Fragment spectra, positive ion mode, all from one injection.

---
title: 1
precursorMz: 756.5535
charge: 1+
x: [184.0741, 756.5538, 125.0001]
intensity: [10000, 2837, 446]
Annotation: Lipid: PC 34:3 (C42H78NO8P, [M+H]+). Only the total of carbons and double bonds is known. Eluted at 7.5 min.
Fragment ions: 756.5538 C42H79NO8P+ precursor; 125.0001 C2H6O4P+

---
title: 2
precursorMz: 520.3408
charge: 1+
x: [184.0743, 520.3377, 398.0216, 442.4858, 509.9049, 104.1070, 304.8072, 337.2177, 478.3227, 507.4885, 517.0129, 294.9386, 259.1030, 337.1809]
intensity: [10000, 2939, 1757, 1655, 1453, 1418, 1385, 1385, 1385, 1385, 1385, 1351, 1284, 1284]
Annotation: lysophosphatidylcholine; LPC 18:2; C26H50NO7P; [M+H]+. Eluted at 7.0 min.
Fragment ions: 520.3377 C26H51NO7P+ precursor; 104.1070 C5H14NO+

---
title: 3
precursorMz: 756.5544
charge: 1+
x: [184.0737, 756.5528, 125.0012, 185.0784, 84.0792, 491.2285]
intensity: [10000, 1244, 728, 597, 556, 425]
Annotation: Lipid: PC 34:3 (C42H78NO8P, [M+H]+). Eluted at 7.0 min.

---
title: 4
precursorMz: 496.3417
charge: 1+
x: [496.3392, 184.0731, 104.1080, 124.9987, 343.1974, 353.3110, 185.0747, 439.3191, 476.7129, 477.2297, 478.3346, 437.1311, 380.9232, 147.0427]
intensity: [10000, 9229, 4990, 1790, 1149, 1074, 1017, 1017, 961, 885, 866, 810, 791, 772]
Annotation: LPC 16:0, C24H50NO7P, [M+H]+; lysophosphatidylcholine by its class-specific fragments. The spectrum gives chain length, not branching or attachment site. Eluted at 7.3 min.
Fragment ions: 496.3392 C24H51NO7P+ precursor; 439.3191 C22H48O6P+ (C2H3NO lost)

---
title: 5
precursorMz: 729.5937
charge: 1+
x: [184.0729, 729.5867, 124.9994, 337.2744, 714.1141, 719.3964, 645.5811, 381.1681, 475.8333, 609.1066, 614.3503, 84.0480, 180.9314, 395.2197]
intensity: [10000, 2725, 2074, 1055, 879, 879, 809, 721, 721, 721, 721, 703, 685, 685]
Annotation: [M+H]+ of SM 36:2;O2, C41H81N2O6P (rule-based lipid annotation). Eluted at 7.1 min.
Fragment ions: 729.5867 C41H82N2O6P+ precursor; 337.2744 C21H37O3+; 124.9994 C2H6O4P+

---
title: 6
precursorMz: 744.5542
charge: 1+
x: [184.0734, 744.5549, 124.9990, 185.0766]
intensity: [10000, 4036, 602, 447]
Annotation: Composition C41H79NO8P+; not identified further. Likely class: Glycerophospholipids. Eluted at 8.0 min.
Fragment ions: 744.5549 C41H79NO8P+ precursor; 124.9990 C2H6O4P+

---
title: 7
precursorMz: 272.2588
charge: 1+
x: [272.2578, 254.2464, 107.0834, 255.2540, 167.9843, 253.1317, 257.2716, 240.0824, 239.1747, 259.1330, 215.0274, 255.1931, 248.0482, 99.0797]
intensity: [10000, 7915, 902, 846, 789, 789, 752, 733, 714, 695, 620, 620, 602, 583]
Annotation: Composition C16H34NO2+; not identified further. Eluted at 5.6 min.
Candidates for C16H33NO2 [M+H]+, with the chance of each: 3-dehydrohexadecasphinganine, CCCCCCCCCCCCCC(=O)C(N)CO, p=17%; 2-hydroxy-N-methylpentadecanamide, CCCCCCCCCCCCCC(O)C(=O)NC, p=3%; other, p=80%
Fragment ions: 272.2578 C16H34NO2+ precursor; 254.2464 C16H32NO+ (H2O lost); 99.0797 C6H11O+

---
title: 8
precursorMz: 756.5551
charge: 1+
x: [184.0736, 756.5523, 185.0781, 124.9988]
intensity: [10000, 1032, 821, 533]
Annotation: Lipid: PC 34:3 (C42H78NO8P, [M+H]+). Eluted at 8.0 min.

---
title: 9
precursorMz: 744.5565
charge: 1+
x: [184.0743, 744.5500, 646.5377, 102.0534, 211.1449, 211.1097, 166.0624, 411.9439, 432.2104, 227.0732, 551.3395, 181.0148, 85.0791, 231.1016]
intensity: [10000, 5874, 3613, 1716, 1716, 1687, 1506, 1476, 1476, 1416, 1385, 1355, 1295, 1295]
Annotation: Formula only (level 4): ion C41H79NO8P+; adduct uncertain. Eluted at 6.6 min.
Fragment ions: 744.5500 C41H79NO8P+ precursor; 231.1016 C14H15O3+; 211.1449 C9H24O3P+; 211.1097 C8H20O4P+; 166.0624 C5H13NO3P+

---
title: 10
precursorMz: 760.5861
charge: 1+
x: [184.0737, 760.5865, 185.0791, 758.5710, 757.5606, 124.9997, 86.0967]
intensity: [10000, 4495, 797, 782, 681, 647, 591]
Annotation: phosphatidylcholine; PC 34:1; C42H82NO8P; [M+H]+. Eluted at 7.8 min.
Fragment ions: 760.5865 C42H83NO8P+ precursor; 124.9997 C2H6O4P+; 86.0967 C5H12N+

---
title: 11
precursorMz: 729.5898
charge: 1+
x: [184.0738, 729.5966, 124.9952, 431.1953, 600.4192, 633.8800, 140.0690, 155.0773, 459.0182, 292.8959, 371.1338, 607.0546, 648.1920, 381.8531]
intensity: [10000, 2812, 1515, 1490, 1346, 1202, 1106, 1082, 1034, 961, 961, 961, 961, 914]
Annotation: Fragments are those of a sphingomyelin. Mass fits SM 36:2;O2, C41H81N2O6P, as [M+H]+. Eluted at 6.9 min.

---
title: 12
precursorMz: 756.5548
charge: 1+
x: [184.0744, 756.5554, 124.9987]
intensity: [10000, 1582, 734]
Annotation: Fragments are those of a phosphatidylcholine. Mass fits PC 34:3, C42H78NO8P, as [M+H]+. Eluted at 7.5 min.

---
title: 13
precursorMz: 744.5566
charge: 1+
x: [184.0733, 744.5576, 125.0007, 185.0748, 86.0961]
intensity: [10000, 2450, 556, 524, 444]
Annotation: Composition C41H79NO8P+; not identified further. Likely class: Glycerophospholipids. Eluted at 7.9 min.
Fragment ions: 744.5576 C41H79NO8P+ precursor; 125.0007 C2H6O4P+; 86.0961 C5H12N+

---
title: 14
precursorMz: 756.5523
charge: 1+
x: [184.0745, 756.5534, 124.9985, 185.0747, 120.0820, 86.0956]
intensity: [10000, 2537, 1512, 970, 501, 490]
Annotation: Fragments are those of a phosphatidylcholine. Mass fits PC 34:3, C42H78NO8P, as [M+H]+. Only the total of carbons and double bonds is known. Eluted at 7.4 min.
Fragment ions: 756.5534 C42H79NO8P+ precursor; 86.0956 C5H12N+

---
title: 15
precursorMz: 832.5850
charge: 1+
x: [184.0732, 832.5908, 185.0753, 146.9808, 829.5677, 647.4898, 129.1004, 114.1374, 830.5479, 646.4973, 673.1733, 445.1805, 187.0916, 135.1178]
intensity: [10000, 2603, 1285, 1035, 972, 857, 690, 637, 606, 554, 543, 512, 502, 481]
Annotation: Lipid PC 40:7 (C48H82NO8P, [M+H]+); chains and positions are not fixed. Eluted at 7.8 min.
Fragment ions: 832.5908 C48H83NO8P+ precursor; 646.4973 C39H69NO4P+; 135.1178 C10H15+

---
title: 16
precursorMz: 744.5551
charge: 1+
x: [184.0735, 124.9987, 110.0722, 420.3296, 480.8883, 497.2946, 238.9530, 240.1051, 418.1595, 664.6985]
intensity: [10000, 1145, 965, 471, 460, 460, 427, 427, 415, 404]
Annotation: Composition C41H79NO8P+; not identified further. Eluted at 6.9 min.

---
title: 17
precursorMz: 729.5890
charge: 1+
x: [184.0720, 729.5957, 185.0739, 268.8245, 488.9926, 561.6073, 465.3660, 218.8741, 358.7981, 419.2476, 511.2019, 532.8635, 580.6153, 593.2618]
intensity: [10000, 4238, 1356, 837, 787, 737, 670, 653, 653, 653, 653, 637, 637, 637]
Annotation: [M+H]+ of SM 36:2;O2, C41H81N2O6P (rule-based lipid annotation). Eluted at 7.1 min.
Fragment ions: 729.5957 C41H82N2O6P+ precursor; 561.6073 C38H77N2+

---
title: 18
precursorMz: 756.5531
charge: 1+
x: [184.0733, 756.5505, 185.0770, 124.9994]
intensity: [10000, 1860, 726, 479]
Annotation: [M+H]+ of PC 34:3, C42H78NO8P (rule-based lipid annotation). Only the total of carbons and double bonds is known. Eluted at 7.4 min.
Fragment ions: 756.5505 C42H79NO8P+ precursor; 124.9994 C2H6O4P+

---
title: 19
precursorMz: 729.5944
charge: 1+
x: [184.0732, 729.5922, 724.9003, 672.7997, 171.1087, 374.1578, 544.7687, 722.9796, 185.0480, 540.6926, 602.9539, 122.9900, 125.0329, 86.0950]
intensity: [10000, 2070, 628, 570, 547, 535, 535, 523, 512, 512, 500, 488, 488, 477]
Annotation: SM 36:2;O2, C41H81N2O6P, [M+H]+; sphingomyelin by its class-specific fragments. Sum composition; the individual chains are not resolved. Eluted at 7.1 min.

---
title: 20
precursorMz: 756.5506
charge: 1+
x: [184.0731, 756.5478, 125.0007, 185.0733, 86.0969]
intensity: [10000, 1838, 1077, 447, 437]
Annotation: Lipid: PC 34:3 (C42H78NO8P, [M+H]+). Eluted at 7.3 min.
Fragment ions: 756.5478 C42H79NO8P+ precursor; 125.0007 C2H6O4P+; 86.0969 C5H12N+

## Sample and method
Instrument: maXis 4G
Run details: run type: blank
Project: Nobel twin study blood plasma
MassIVE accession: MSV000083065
